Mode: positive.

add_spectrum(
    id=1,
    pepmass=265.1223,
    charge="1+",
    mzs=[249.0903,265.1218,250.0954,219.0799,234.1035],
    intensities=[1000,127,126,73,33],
    label=["C17H13O2+ (loss of CH4)","precursor","","C16H11O+ (loss of C2H6O)",""]
)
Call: Ion formula C18H17O2+; adduct and structure open. May be an in-source fragment. Confidence 0.99. Observed at 31.6 min.

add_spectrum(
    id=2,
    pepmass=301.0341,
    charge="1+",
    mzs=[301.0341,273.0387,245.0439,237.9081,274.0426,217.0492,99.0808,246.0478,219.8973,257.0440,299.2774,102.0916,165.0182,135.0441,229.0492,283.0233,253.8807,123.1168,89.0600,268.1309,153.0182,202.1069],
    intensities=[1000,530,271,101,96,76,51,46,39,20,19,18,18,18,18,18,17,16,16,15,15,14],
    label=["precursor","C14H9O6+ (loss of CO)","C13H9O5+ (loss of C2O2)","","","C12H9O4+ (loss of C3O3)","","","","","","","","","","","","","","","",""]
)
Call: Ion formula C15H9O7+; adduct and structure open. Confidence 0.95. Observed at 31.6 min.
Candidates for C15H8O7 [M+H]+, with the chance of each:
O=C1C=CC(c2oc3cc(O)cc(O)c3c(=O)c2O)=CC1=O: 0.14
Demethylwedelolactone, O=c1oc2cc(O)cc(O)c2c2oc3cc(O)c(O)cc3c12: 0.04
none of these: 0.82

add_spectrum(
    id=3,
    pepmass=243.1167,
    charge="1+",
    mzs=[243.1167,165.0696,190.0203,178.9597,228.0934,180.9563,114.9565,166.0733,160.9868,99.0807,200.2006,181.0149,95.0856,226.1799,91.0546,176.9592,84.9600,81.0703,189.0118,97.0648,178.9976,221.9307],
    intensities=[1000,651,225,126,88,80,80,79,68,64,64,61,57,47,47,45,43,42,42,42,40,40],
    label=["precursor","C13H9+ (loss of C6H6)","","","C18H12+•","","","","","","","","","","C7H7+ (loss of C12H8)","","","","","","",""]
)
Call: Ion formula C19H15+; adduct and structure open. Confidence 0.93. Observed at 31.6 min.

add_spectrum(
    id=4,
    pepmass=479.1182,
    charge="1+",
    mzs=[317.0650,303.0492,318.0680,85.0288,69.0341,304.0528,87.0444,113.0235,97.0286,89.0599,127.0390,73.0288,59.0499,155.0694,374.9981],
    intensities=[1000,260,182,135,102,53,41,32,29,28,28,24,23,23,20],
    label=["C16H13O7+ (loss of C6H10O5)","","","C4H5O2+","C4H5O+","","C4H7O2+","","","","","","","",""]
)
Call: Ion formula C22H23O12+; adduct and structure open. Class: Flavonoids. Confidence 1.00. Observed at 31.7 min.

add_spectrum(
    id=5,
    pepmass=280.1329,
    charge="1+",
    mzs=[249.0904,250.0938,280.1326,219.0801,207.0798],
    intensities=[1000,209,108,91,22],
    label=["C17H13O2+ (loss of CH5N)","","precursor","C16H11O+ (loss of C2H7NO)",""]
)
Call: Ion formula C18H18NO2+; adduct and structure open. Class: Aporphines. Confidence 1.00. Observed at 31.7 min.

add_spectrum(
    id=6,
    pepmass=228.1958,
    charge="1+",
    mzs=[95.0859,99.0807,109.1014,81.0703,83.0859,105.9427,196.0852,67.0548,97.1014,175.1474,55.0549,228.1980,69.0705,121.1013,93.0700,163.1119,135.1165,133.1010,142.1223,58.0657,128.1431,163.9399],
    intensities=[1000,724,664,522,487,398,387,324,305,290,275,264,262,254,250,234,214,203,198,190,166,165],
    label=["C7H11+ (loss of C6H15NO2)","C6H11O+ (loss of C7H15NO)","C8H13+ (loss of C5H13NO2)","C6H9+ (loss of C7H17NO2)","C6H11+ (loss of C7H15NO2)","","","C5H7+ (loss of C8H19NO2)","C7H13+ (loss of C6H13NO2)","C13H19+ (loss of 2 H2O + NH3)","C4H7+ (loss of C9H19NO2)","precursor","C5H9+ (loss of C8H17NO2)","C9H13+ (loss of C4H13NO2)","C7H9+ (loss of C6H17NO2)","","C10H15+ (loss of C3H11NO2)","C10H13+ (loss of C3H13NO2)","","","",""]
)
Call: Ion formula C13H26NO2+; adduct and structure open. Confidence 1.00. Observed at 31.7 min.

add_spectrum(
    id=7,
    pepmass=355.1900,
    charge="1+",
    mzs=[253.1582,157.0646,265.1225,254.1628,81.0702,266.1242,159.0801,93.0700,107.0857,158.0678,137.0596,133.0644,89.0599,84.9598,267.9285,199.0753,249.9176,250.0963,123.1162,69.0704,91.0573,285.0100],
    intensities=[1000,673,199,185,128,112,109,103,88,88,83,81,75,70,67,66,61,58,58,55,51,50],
    label=["C18H21O+ (loss of C4H6O3)","C11H9O+ (loss of C11H18O3)","C18H17O2+ (loss of C4H10O2)","","C6H9+","","C11H11O+ (loss of C11H16O3)","C7H9+","C8H11+","","C8H9O2+","C9H9O+","","","","C13H11O2+ (loss of C9H16O2)","","","C9H15+","C5H9+","",""]
)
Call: Likely formula C22H26O4 ([M+H]+, ion C22H27O4+). Confidence 0.94. Observed at 31.7 min.
Candidates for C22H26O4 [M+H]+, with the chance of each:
CC(=O)Oc1ccc2c(c1)CCC1C2=CCC2(C)C(OC(C)=O)CCC12: 0.22
none of these: 0.78

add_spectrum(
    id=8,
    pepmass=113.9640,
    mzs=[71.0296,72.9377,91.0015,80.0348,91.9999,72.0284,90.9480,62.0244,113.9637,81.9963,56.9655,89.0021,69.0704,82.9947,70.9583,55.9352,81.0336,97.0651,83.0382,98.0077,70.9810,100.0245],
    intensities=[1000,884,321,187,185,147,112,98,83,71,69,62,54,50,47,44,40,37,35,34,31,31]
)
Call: Not annotated. Observed at 31.7 min.

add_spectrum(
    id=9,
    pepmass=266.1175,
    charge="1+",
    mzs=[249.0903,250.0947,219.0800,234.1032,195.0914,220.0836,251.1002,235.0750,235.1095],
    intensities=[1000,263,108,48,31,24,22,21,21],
    label=["C17H13O2+ (loss of NH3)","","C16H11O+ (loss of CH5NO)","","","","","",""]
)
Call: Ion formula C17H16NO2+; adduct and structure open. Confidence 0.99. Observed at 31.8 min.

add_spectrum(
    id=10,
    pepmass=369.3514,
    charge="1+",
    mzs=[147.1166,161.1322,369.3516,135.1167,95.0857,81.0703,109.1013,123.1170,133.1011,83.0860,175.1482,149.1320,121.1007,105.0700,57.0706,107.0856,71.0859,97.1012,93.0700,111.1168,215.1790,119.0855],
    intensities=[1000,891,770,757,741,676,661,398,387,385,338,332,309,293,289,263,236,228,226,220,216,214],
    label=["C11H15+","C12H17+","precursor","C10H15+","C7H11+","C6H9+","C8H13+","C9H15+","C10H13+","C6H11+","C13H19+ (loss of C14H26)","C11H17+","C9H13+","C8H9+","C4H9+","C8H11+","C5H11+","C7H13+","C7H9+","C8H15+","C16H23+ (loss of C11H22)","C9H11+"]
)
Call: Ion formula C27H45+; adduct and structure open. Confidence 1.00. Observed at 31.8 min.

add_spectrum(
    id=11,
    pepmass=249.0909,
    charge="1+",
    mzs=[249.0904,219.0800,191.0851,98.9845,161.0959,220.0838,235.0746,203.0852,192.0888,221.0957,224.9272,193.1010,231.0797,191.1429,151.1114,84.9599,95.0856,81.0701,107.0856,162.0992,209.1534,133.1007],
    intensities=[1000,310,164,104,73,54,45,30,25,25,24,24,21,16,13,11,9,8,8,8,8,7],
    label=["precursor","C16H11O+ (loss of CH2O)","C15H11+ (loss of C2H2O2)","","","","","C16H11+ (loss of CH2O2)","","C16H13O+ (loss of CO)","","C15H13+ (loss of C2O2)","C17H11O+ (loss of H2O)","","","","","","","","",""]
)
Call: Ion formula C17H13O2+; adduct and structure open. Confidence 1.00. Observed at 31.8 min.

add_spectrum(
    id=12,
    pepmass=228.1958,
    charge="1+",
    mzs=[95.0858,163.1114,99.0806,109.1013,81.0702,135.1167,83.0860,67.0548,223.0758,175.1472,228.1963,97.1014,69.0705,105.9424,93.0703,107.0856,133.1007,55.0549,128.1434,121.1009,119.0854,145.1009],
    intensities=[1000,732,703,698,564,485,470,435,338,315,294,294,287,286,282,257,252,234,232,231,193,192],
    label=["C7H11+ (loss of C6H15NO2)","","C6H11O+ (loss of C7H15NO)","C8H13+ (loss of C5H13NO2)","C6H9+ (loss of C7H17NO2)","C10H15+ (loss of C3H11NO2)","C6H11+ (loss of C7H15NO2)","C5H7+ (loss of C8H19NO2)","","","precursor","C7H13+ (loss of C6H13NO2)","C5H9+ (loss of C8H17NO2)","","C7H9+ (loss of C6H17NO2)","C8H11+ (loss of C5H15NO2)","C10H13+ (loss of C3H13NO2)","C4H7+ (loss of C9H19NO2)","","C9H13+ (loss of C4H13NO2)","C9H11+ (loss of C4H15NO2)",""]
)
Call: Ion formula C13H26NO2+; adduct and structure open. Confidence 1.00. Observed at 31.9 min.

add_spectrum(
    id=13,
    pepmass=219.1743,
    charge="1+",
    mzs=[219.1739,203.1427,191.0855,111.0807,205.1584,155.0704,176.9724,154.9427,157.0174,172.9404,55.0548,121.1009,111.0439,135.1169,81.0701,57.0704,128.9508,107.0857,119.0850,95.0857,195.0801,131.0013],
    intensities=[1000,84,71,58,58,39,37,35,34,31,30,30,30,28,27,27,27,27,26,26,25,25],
    label=["precursor","C14H19O+ (loss of CH4)","","C7H11O+ (loss of C8H12)","C14H21O+ (loss of CH2)","","","","","","C4H7+ (loss of C11H16O)","C9H13+ (loss of C6H10O)","","C10H15+ (loss of C5H8O)","C6H9+ (loss of C9H14O)","C4H9+ (loss of C11H14O)","","C8H11+ (loss of C7H12O)","C9H11+ (loss of C6H12O)","C7H11+ (loss of C8H12O)","",""]
)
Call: Ion formula C15H23O+; adduct and structure open. Confidence 0.99. Observed at 31.9 min.
Candidates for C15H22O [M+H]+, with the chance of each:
beta-Sinensal, C=CC(=C)CCC=C(C)CCC=C(C)C=O: 0.16
Nootkatone, C=C(C)C1CCC2=CC(=O)CC(C)C2(C)C1: 0.06
Solavetivone, C=C(C)C1CCC2(C1)C(C)=CC(=O)CC2C: 0.04
none of these: 0.74

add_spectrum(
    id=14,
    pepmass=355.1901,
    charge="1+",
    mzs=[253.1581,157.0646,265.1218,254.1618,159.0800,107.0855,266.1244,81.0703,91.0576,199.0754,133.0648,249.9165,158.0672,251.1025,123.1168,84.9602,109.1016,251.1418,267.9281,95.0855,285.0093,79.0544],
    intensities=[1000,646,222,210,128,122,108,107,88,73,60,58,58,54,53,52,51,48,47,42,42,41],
    label=["C18H21O+ (loss of C4H6O3)","C11H9O+ (loss of C11H18O3)","C18H17O2+ (loss of C4H10O2)","","C11H11O+ (loss of C11H16O3)","C8H11+","","C6H9+","","C13H11O2+ (loss of C9H16O2)","C9H9O+","","","","C9H15+","","C8H13+","","","C7H11+","","C6H7+"]
)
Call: Likely formula C22H26O4 ([M+H]+, ion C22H27O4+). Confidence 0.95. Observed at 31.9 min.
Candidates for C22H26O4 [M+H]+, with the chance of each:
CC(=O)Oc1ccc2c(c1)CCC1C2=CCC2(C)C(OC(C)=O)CCC12: 0.22
none of these: 0.78

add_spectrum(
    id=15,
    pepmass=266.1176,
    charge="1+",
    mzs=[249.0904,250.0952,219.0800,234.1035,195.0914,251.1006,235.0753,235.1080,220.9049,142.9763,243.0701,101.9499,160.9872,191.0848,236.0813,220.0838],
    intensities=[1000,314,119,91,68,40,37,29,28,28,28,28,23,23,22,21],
    label=["C17H13O2+ (loss of NH3)","","C16H11O+ (loss of CH5NO)","","","","","","","","","","","","",""]
)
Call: Ion formula C17H16NO2+; adduct and structure open. Confidence 0.99. Observed at 31.9 min.

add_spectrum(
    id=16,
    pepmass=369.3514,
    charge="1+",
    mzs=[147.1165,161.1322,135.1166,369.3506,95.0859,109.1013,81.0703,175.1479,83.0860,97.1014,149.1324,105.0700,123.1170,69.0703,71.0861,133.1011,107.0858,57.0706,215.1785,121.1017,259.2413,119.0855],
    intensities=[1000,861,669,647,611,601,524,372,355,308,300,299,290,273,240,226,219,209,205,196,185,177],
    label=["C11H15+","C12H17+","C10H15+","precursor","C7H11+","C8H13+","C6H9+","C13H19+ (loss of C14H26)","C6H11+","C7H13+","C11H17+","C8H9+","C9H15+","C5H9+","C5H11+","C10H13+","C8H11+","C4H9+","","C9H13+","","C9H11+"]
)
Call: Ion formula C27H45+; adduct and structure open. Confidence 1.00. Observed at 32.0 min.

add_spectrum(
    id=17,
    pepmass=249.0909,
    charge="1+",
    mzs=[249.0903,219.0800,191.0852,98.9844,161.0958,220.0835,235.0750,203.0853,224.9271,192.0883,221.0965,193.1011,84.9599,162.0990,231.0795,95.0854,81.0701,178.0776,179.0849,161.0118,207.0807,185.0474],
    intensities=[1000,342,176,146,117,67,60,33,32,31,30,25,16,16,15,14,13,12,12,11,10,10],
    label=["precursor","C16H11O+ (loss of CH2O)","C15H11+ (loss of C2H2O2)","","","","C16H11O2+ (loss of CH2)","C16H11+ (loss of CH2O2)","","","C16H13O+ (loss of CO)","C15H13+ (loss of C2O2)","","","","","","","","","",""]
)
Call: Ion formula C17H13O2+; adduct and structure open. May be an in-source fragment. Confidence 1.00. Observed at 32.0 min.

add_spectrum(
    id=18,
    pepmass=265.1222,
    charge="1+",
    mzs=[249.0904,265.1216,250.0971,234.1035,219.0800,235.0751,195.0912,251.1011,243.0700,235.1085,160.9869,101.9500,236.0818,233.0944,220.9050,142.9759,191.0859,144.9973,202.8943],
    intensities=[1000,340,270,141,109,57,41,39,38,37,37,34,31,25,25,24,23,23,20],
    label=["C17H13O2+ (loss of CH4)","precursor","","C17H14O+•","C16H11O+ (loss of C2H6O)","C16H11O2+ (loss of C2H6)","","","","","","","","","","","","",""]
)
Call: Ion formula C18H17O2+; adduct and structure open. May be an in-source fragment. Confidence 0.99. Observed at 32.0 min.

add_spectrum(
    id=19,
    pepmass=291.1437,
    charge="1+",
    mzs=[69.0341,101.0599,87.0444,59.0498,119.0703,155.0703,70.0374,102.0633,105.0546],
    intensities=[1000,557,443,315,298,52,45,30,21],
    label=["C4H5O+","C5H9O2+ (loss of C8H14O5)","C4H7O2+","C3H7O+","C5H11O3+ (loss of C8H12O4)","C8H11O3+ (loss of C5H12O4)","","",""]
)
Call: Likely formula C13H22O7 ([M+H]+, ion C13H23O7+). Class: Carboxylic acids and derivatives. Confidence 0.99. Observed at 32.1 min.
Candidates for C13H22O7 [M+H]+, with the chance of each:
COC(=O)CC(C)OC(=O)CC(C)OC(=O)CC(C)O: 0.33
3-[3-(4-hydroxybutanoyloxy)pentanoyloxy]butanoic acid, CCC(CC(=O)OC(C)CC(=O)O)OC(=O)CCCO: 0.04
none of these: 0.63

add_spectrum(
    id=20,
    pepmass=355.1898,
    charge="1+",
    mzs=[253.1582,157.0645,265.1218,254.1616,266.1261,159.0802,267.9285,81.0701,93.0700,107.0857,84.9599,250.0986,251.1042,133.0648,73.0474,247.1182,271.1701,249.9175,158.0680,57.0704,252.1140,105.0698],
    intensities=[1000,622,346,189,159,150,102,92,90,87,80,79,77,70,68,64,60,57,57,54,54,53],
    label=["C18H21O+ (loss of C4H6O3)","C11H9O+ (loss of C11H18O3)","C18H17O2+ (loss of C4H10O2)","","","C11H11O+ (loss of C11H16O3)","","C6H9+","C7H9+","C8H11+","","","","C9H9O+","","","C18H23O2+ (loss of C4H4O2)","","","C4H9+","","C8H9+"]
)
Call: Likely formula C22H26O4 ([M+H]+, ion C22H27O4+). Confidence 0.94. Observed at 32.1 min.
Candidates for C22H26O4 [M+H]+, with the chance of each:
CC(=O)Oc1ccc2c(c1)CCC1C2=CCC2(C)C(OC(C)=O)CCC12: 0.22
none of these: 0.78

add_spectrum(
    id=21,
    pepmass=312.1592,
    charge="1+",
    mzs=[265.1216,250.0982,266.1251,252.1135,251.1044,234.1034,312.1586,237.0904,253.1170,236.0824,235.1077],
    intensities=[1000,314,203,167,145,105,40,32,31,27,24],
    label=["C18H17O2+ (loss of CH5NO)","C17H14O2+•","","","","C17H14O+•","precursor","","","",""]
)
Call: Ion formula C19H22NO3+; adduct and structure open. Confidence 1.00. Observed at 32.1 min.

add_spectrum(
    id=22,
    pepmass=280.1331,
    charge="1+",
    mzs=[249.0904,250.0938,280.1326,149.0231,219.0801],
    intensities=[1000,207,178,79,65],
    label=["C17H13O2+ (loss of CH5N)","","precursor","","C16H11O+ (loss of C2H7NO)"]
)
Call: Ion formula C18H18NO2+; adduct and structure open. Confidence 1.00. Observed at 32.1 min.

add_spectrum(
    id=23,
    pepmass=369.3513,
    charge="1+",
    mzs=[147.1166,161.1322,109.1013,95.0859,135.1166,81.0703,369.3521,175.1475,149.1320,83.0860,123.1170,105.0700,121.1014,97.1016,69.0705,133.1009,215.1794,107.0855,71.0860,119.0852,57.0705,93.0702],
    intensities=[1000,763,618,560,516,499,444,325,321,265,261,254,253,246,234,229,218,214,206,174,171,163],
    label=["C11H15+","C12H17+","C8H13+","C7H11+","C10H15+","C6H9+","precursor","C13H19+ (loss of C14H26)","C11H17+","C6H11+","C9H15+","C8H9+","C9H13+","C7H13+","C5H9+","C10H13+","C16H23+ (loss of C11H22)","C8H11+","C5H11+","C9H11+","C4H9+","C7H9+"]
)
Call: Ion formula C27H45+; adduct and structure open. Confidence 1.00. Observed at 32.1 min.

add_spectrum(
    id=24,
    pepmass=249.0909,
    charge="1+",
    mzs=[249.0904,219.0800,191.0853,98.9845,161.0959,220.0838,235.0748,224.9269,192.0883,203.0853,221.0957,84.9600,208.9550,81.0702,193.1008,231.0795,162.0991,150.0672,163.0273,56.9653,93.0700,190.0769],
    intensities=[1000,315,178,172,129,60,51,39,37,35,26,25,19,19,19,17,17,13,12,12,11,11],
    label=["precursor","C16H11O+ (loss of CH2O)","C15H11+ (loss of C2H2O2)","","","","C16H11O2+ (loss of CH2)","","","C16H11+ (loss of CH2O2)","C16H13O+ (loss of CO)","","","","C15H13+ (loss of C2O2)","","","","","","",""]
)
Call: Ion formula C17H13O2+; adduct and structure open. May be an in-source fragment. Confidence 1.00. Observed at 32.1 min.

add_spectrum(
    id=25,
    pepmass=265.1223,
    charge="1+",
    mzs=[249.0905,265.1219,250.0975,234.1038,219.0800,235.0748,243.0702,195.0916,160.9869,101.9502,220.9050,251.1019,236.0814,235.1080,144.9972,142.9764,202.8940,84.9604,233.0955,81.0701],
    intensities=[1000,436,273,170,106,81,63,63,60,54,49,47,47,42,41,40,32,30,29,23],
    label=["C17H13O2+ (loss of CH4)","precursor","","C17H14O+•","C16H11O+ (loss of C2H6O)","C16H11O2+ (loss of C2H6)","","","","","","","","","","","","","",""]
)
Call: Ion formula C18H17O2+; adduct and structure open. May be an in-source fragment. Confidence 0.99. Observed at 32.2 min.

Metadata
Organism or sample type: Nelumbo nucifera
MS platform: Q Exactive
Study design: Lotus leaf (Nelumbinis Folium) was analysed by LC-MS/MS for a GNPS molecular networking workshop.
Sample: material: leaf; method: Q Exactive
Project: Workshop molecular network
